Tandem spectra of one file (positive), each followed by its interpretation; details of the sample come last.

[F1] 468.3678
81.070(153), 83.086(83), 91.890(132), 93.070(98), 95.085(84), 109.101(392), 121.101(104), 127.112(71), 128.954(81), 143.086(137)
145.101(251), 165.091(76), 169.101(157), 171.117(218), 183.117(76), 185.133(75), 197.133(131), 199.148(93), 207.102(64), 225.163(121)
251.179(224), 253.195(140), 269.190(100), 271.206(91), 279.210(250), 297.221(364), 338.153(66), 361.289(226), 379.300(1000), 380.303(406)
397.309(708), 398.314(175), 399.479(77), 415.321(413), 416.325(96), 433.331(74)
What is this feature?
Ion C27H50NO5+, likely [M+NH4]+ of C27H46O5; structure open. Likely class: Steroids and steroid derivatives. Confidence 0.95. RT 4.1 min.
Assigned peaks: 433.331 C27H45O4+ loss of H2O + NH3 | 415.321 C27H43O3+ loss of 2 H2O + NH3 | 397.309 C27H41O2+ loss of H9NO3 | 379.300 C27H39O+ loss of H11NO4 | 253.195 C19H25+ | 251.179 C19H23+ | 225.163 C17H21+ | 207.102 C12H15O3+ | 199.148 C15H19+ | 197.133 C15H17+ | 185.133 C14H17+ | 183.117 C14H15+ | 171.117 C13H15+ | 169.101 C13H13+ | 165.091 C10H13O2+ | 145.101 C11H13+ | 143.086 C11H11+ | 127.112 C8H15O+ | 121.101 C9H13+ | 109.101 C8H13+ | 95.085 C7H11+ | 93.070 C7H9+ | 83.086 C6H11+ | 81.070 C6H9+

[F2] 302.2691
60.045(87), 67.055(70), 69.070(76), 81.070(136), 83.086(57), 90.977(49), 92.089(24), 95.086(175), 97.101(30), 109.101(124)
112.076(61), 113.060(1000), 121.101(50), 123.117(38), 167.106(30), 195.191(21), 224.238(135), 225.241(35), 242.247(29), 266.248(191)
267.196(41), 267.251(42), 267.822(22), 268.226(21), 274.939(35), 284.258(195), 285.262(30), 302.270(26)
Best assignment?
Ion C17H36NO3+, likely [M+H]+ of C17H35NO3; structure open. Confidence 0.84. RT 4.5 min.
Assigned peaks: 302.270 C17H36NO3+ (precursor) | 284.258 C17H34NO2+ loss of H2O | 266.248 C17H32NO+ loss of 2 H2O | 224.238 C15H30N+ loss of C2H6O3 | 121.101 C9H13+ | 113.060 C6H9O2+ | 112.076 C6H10NO+ | 109.101 C8H13+ | 95.086 C7H11+ | 83.086 C6H11+ | 81.070 C6H9+ | 69.070 C5H9+ | 67.055 C5H7+ | 60.045 C2H6NO+

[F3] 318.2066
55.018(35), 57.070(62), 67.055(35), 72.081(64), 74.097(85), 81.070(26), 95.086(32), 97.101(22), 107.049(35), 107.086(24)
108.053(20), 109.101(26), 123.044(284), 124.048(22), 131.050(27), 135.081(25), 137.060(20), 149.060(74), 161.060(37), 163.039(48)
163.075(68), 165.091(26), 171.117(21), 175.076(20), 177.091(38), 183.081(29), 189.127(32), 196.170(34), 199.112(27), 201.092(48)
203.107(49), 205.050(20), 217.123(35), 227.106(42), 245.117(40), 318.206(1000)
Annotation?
Ion formula C19H28NO3+; adduct and structure open. Confidence 1.00. RT 4.4 min.
Assigned peaks: 318.206 C19H28NO3+ (precursor) | 245.117 C15H17O3+ loss of C4H11N | 217.123 C14H17O2+ | 203.107 C13H15O2+ | 201.092 C13H13O2+ | 199.112 C14H15O+ | 196.170 C12H22NO+ | 189.127 C13H17O+ | 177.091 C11H13O2+ | 175.076 C11H11O2+ | 171.117 C13H15+ | 165.091 C10H13O2+ | 163.075 C10H11O2+ | 163.039 C9H7O3+ | 161.060 C10H9O2+ | 149.060 C9H9O2+ | 137.060 C8H9O2+ | 135.081 C9H11O+ | 131.050 C9H7O+ | 123.044 C7H7O2+ | 109.101 C8H13+ | 107.086 C8H11+ | 107.049 C7H7O+ | 97.101 C7H13+ | 95.086 C7H11+ | 81.070 C6H9+ | 74.097 C4H12N+ | 72.081 C4H10N+ | 67.055 C5H7+ | 57.070 C4H9+ | 55.018 C3H3O+

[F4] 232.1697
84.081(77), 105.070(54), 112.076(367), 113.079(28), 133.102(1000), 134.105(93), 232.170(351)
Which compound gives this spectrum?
Ion C15H22NO+, likely [M+H]+ of C15H21NO; structure open. Confidence 0.97. RT 4.6 min.
Assigned peaks: 232.170 C15H22NO+ (precursor) | 133.102 C10H13+ loss of C5H9NO | 112.076 C6H10NO+ | 105.070 C8H9+ | 84.081 C5H10N+

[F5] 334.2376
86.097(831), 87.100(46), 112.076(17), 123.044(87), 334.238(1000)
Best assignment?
Ion C20H32NO3+, likely [M+H]+ of C20H31NO3; structure open. Likely class: Piperidines. Confidence 0.95. RT 4.7 min.
Ranked candidates for C20H31NO3 [M+H]+: O=C(CCCCCCCCc1ccc(O)c(O)c1)N1CCCCC1 (in silico): 22% | something else: 78%
Assigned peaks: 334.238 C20H32NO3+ (precursor) | 123.044 C7H7O2+ | 86.097 C5H12N+

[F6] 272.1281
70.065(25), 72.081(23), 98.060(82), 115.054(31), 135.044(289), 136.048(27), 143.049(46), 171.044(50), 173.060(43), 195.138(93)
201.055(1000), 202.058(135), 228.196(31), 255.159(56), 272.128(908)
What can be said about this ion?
Tentative: Piperyline (C16H17NO3, [M+H]+), O=C(C=CC=Cc1ccc2c(c1)OCO2)N1CCCC1, or a close isomer. (Benzodioxoles). RT 4.2 min.
Assigned peaks: 272.128 C16H18NO3+ (precursor) | 201.055 C12H9O3+ loss of C4H9N | 173.060 C11H9O2+ loss of C5H9NO | 171.044 C11H7O2+ | 143.049 C10H7O+ | 135.044 C8H7O2+ | 115.054 C9H7+ | 98.060 C5H8NO+

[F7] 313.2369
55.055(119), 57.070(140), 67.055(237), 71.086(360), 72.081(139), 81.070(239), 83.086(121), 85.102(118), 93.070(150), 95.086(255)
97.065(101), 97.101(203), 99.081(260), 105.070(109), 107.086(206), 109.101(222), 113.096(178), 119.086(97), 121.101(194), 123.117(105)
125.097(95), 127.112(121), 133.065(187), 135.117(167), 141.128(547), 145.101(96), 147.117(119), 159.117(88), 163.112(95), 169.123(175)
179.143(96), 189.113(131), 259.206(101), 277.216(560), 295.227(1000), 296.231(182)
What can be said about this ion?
Ion formula C18H33O4+; adduct and structure open. Confidence 1.00. RT 4.2 min.
Assigned peaks: 295.227 C18H31O3+ loss of H2O | 277.216 C18H29O2+ loss of 2 H2O | 259.206 C18H27O+ loss of 3 H2O | 189.113 C9H17O4+ | 179.143 C12H19O+ | 169.123 C10H17O2+ | 163.112 C11H15O+ | 159.117 C12H15+ | 147.117 C11H15+ | 145.101 C11H13+ | 141.128 C9H17O+ | 135.117 C10H15+ | 133.065 C9H9O+ | 127.112 C8H15O+ | 125.097 C8H13O+ | 123.117 C9H15+ | 121.101 C9H13+ | 119.086 C9H11+ | 113.096 C7H13O+ | 109.101 C8H13+ | 107.086 C8H11+ | 105.070 C8H9+ | 99.081 C6H11O+ | 97.101 C7H13+ | 97.065 C6H9O+ | 95.086 C7H11+ | 93.070 C7H9+ | 85.102 C6H13+ | 83.086 C6H11+ | 81.070 C6H9+ | 71.086 C5H11+ | 67.055 C5H7+ | 57.070 C4H9+ | 55.055 C4H7+

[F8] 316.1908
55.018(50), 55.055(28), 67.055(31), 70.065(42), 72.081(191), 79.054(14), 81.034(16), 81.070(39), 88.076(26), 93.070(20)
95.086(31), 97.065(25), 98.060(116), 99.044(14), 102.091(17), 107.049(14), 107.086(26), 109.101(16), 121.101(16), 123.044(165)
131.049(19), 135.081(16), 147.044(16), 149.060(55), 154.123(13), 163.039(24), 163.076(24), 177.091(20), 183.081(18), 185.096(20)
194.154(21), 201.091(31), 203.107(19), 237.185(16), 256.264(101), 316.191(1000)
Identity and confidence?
Ion formula C19H26NO3+; adduct and structure open. Confidence 0.99. RT 4.2 min.
Ranked candidates for C19H25NO3 [M+H]+: O=C(C=CC=CCCCCc1ccc(O)c(O)c1)N1CCCC1 (in silico): 18% | something else: 82%
Assigned peaks: 316.191 C19H26NO3+ (precursor) | 203.107 C13H15O2+ | 201.091 C13H13O2+ | 194.154 C12H20NO+ | 185.096 C13H13O+ | 183.081 C13H11O+ | 177.091 C11H13O2+ | 163.076 C10H11O2+ | 163.039 C9H7O3+ | 154.123 C9H16NO+ | 149.060 C9H9O2+ | 147.044 C9H7O2+ | 135.081 C9H11O+ | 131.049 C9H7O+ | 123.044 C7H7O2+ | 121.101 C9H13+ | 109.101 C8H13+ | 107.086 C8H11+ | 107.049 C7H7O+ | 102.091 C5H12NO+ | 99.044 C5H7O2+ | 98.060 C5H8NO+ | 97.065 C6H9O+ | 95.086 C7H11+ | 93.070 C7H9+ | 88.076 C4H10NO+ | 81.070 C6H9+ | 81.034 C5H5O+ | 79.054 C6H7+ | 72.081 C4H10N+ | 70.065 C4H8N+ | 67.055 C5H7+ | 55.055 C4H7+ | 55.018 C3H3O+

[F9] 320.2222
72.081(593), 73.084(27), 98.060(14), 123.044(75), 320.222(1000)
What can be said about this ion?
Ion C19H30NO3+, likely [M+H]+ of C19H29NO3; structure open. Likely class: Phenols. Confidence 0.99. RT 4.4 min.
Ranked candidates for C19H29NO3 [M+H]+: 9-(3,4-dihydroxyphenyl)-1-pyrrolidin-1-ylnonan-1-one, O=C(CCCCCCCCc1ccc(O)c(O)c1)N1CCCC1: 48% | something else: 52%
Assigned peaks: 320.222 C19H30NO3+ (precursor) | 123.044 C7H7O2+ | 72.081 C4H10N+

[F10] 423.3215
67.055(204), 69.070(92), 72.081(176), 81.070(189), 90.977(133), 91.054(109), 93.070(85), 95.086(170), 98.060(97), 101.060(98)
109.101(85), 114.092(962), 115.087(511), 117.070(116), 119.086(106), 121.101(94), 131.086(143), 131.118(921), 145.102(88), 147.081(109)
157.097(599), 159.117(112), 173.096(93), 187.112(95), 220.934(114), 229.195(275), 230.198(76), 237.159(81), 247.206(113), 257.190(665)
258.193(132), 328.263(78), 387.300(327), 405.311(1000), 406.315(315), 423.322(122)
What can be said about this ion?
Ion C24H43N2O4+, likely [M+H]+ of C24H42N2O4; structure open. Confidence 0.88. RT 4.2 min.
Assigned peaks: 423.322 C24H43N2O4+ (precursor) | 405.311 C24H41N2O3+ loss of H2O | 387.300 C24H39N2O2+ loss of 2 H2O | 328.263 C22H34NO+ loss of C2H9NO3 | 247.206 C17H27O+ | 237.159 C13H21N2O2+ | 229.195 C17H25+ | 187.112 C13H15O+ | 173.096 C12H13O+ | 159.117 C12H15+ | 157.097 C7H13N2O2+ | 147.081 C10H11O+ | 145.102 C11H13+ | 131.118 C6H15N2O+ | 131.086 C10H11+ | 121.101 C9H13+ | 119.086 C9H11+ | 117.070 C9H9+ | 115.087 C5H11N2O+ | 114.092 C6H12NO+ | 109.101 C8H13+ | 101.060 C5H9O2+ | 98.060 C5H8NO+ | 95.086 C7H11+ | 93.070 C7H9+ | 91.054 C7H7+ | 81.070 C6H9+ | 72.081 C4H10N+ | 69.070 C5H9+ | 67.055 C5H7+

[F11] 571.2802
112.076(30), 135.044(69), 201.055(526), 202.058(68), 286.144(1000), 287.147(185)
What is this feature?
Ion formula C34H39N2O6+; adduct and structure open. Likely class: Benzodioxoles. Confidence 1.00. RT 4.6 min.
Assigned peaks: 286.144 C17H20NO3+ | 201.055 C12H9O3+ | 135.044 C8H7O2+

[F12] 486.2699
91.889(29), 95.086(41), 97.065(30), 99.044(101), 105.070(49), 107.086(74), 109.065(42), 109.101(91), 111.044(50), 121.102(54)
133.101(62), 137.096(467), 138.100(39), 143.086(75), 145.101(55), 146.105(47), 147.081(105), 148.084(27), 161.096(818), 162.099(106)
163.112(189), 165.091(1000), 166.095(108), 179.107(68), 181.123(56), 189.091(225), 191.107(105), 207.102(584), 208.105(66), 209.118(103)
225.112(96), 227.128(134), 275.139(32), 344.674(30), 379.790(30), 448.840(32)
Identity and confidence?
Ion C24H40NO9+, likely [M+NH4]+ of C24H36O9; structure open. Confidence 0.93. RT 4.0 min.
Assigned peaks: 227.128 C12H19O4+ | 225.112 C12H17O4+ | 209.118 C12H17O3+ | 207.102 C12H15O3+ | 191.107 C12H15O2+ | 189.091 C12H13O2+ | 181.123 C11H17O2+ | 179.107 C11H15O2+ | 165.091 C10H13O2+ | 163.112 C11H15O+ | 161.096 C11H13O+ | 147.081 C10H11O+ | 145.101 C11H13+ | 143.086 C11H11+ | 137.096 C9H13O+ | 133.101 C10H13+ | 121.102 C9H13+ | 111.044 C6H7O2+ | 109.101 C8H13+ | 109.065 C7H9O+ | 107.086 C8H11+ | 105.070 C8H9+ | 99.044 C5H7O2+ | 95.086 C7H11+

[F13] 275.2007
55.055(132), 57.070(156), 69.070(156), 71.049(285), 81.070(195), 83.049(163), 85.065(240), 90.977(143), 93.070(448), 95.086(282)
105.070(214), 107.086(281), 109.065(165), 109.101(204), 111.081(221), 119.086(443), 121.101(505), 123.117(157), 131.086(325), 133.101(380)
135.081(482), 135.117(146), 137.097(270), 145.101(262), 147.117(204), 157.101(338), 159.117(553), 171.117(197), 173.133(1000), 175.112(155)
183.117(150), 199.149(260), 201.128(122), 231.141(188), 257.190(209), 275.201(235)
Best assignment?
Ion formula C18H27O2+; adduct and structure open. Likely class: Prenol lipids. Confidence 1.00. RT 4.6 min.
Assigned peaks: 275.201 C18H27O2+ (precursor) | 257.190 C18H25O+ loss of H2O | 201.128 C14H17O+ loss of C4H10O | 199.149 C15H19+ loss of C3H8O2 | 175.112 C12H15O+ | 173.133 C13H17+ | 171.117 C13H15+ | 159.117 C12H15+ | 157.101 C12H13+ | 147.117 C11H15+ | 145.101 C11H13+ | 137.097 C9H13O+ | 135.117 C10H15+ | 135.081 C9H11O+ | 133.101 C10H13+ | 131.086 C10H11+ | 123.117 C9H15+ | 121.101 C9H13+ | 119.086 C9H11+ | 111.081 C7H11O+ | 109.101 C8H13+ | 109.065 C7H9O+ | 107.086 C8H11+ | 105.070 C8H9+ | 95.086 C7H11+ | 93.070 C7H9+ | 85.065 C5H9O+ | 83.049 C5H7O+ | 81.070 C6H9+ | 71.049 C4H7O+ | 69.070 C5H9+ | 57.070 C4H9+ | 55.055 C4H7+

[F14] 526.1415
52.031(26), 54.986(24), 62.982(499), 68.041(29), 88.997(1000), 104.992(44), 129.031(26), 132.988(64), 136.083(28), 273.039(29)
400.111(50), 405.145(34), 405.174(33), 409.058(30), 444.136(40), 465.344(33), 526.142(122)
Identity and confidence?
No annotation. RT 4.2 min.

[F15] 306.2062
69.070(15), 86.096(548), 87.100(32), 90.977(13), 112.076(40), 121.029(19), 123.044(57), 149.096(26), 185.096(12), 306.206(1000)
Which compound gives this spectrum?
Ion C18H28NO3+, likely [M+H]+ of C18H27NO3; structure open. Confidence 0.96. RT 4.2 min.
Ranked candidates for C18H27NO3 [M+H]+: O=C(CCCCCCc1ccc(O)c(O)c1)N1CCCCC1 (in silico): 23% | something else: 77%
Assigned peaks: 306.206 C18H28NO3+ (precursor) | 149.096 C10H13O+ | 123.044 C7H7O2+ | 112.076 C6H10NO+ | 86.096 C5H12N+

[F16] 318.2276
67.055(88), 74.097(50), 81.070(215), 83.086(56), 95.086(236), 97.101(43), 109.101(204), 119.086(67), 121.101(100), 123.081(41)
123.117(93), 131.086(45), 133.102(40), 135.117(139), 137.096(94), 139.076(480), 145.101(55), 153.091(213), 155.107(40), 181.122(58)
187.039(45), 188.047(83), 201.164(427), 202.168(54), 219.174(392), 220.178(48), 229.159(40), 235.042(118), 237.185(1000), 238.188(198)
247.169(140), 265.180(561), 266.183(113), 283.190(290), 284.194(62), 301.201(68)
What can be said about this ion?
Ion formula C16H32NO5+; adduct and structure open. Confidence 1.00. RT 4.0 min.
Assigned peaks: 301.201 C16H29O5+ loss of NH3 | 283.190 C16H27O4+ loss of H2O + NH3 | 265.180 C16H25O3+ loss of 2 H2O + NH3 | 247.169 C16H23O2+ loss of H9NO3 | 237.185 C15H25O2+ loss of CH7NO3 | 229.159 C16H21O+ loss of H11NO4 | 219.174 C15H23O+ loss of CH9NO4 | 201.164 C15H21+ | 153.091 C9H13O2+ | 145.101 C11H13+ | 139.076 C8H11O2+ | 137.096 C9H13O+ | 135.117 C10H15+ | 131.086 C10H11+ | 123.117 C9H15+ | 123.081 C8H11O+ | 121.101 C9H13+ | 119.086 C9H11+ | 109.101 C8H13+ | 97.101 C7H13+ | 95.086 C7H11+ | 83.086 C6H11+ | 81.070 C6H9+ | 67.055 C5H7+

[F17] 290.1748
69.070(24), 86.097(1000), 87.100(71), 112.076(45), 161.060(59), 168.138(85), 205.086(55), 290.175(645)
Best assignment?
Level 2: Tetrahydropiperine | C17H23NO3 | [M+H]+ | O=C(CCCCc1ccc2c(c1)OCO2)N1CCCCC1. Compound class: Benzodioxoles. RT 4.7 min.
Assigned peaks: 290.175 C17H24NO3+ (precursor) | 205.086 C12H13O3+ loss of C5H11N | 168.138 C10H18NO+ | 161.060 C10H9O2+ | 112.076 C6H10NO+ | 86.097 C5H12N+ | 69.070 C5H9+

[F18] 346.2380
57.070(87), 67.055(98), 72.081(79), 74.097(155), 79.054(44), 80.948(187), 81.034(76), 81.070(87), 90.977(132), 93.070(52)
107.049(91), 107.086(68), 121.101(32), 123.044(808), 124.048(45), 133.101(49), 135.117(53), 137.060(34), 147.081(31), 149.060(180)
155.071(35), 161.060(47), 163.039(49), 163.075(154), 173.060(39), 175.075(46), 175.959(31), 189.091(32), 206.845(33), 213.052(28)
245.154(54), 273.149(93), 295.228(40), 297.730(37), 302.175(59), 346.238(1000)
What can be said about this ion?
Ion C21H32NO3+, likely [M+H]+ of C21H31NO3; structure open. Likely class: Phenols. Confidence 0.94. RT 4.8 min.
Ranked candidates for C21H31NO3 [M+H]+: CC(C)CNC(=O)C=CC=CCCCCCCc1ccc(O)c(O)c1 (in silico): 21% | something else: 79%
Assigned peaks: 346.238 C21H32NO3+ (precursor) | 302.175 C18H24NO3+ loss of C3H8 | 273.149 C17H21O3+ loss of C4H11N | 245.154 C16H21O2+ | 189.091 C12H13O2+ | 175.075 C11H11O2+ | 173.060 C11H9O2+ | 163.075 C10H11O2+ | 163.039 C9H7O3+ | 161.060 C10H9O2+ | 155.071 C8H11O3+ | 149.060 C9H9O2+ | 137.060 C8H9O2+ | 135.117 C10H15+ | 133.101 C10H13+ | 123.044 C7H7O2+ | 107.086 C8H11+ | 107.049 C7H7O+ | 93.070 C7H9+ | 81.070 C6H9+ | 81.034 C5H5O+ | 79.054 C6H7+ | 74.097 C4H12N+ | 72.081 C4H10N+ | 67.055 C5H7+ | 57.070 C4H9+
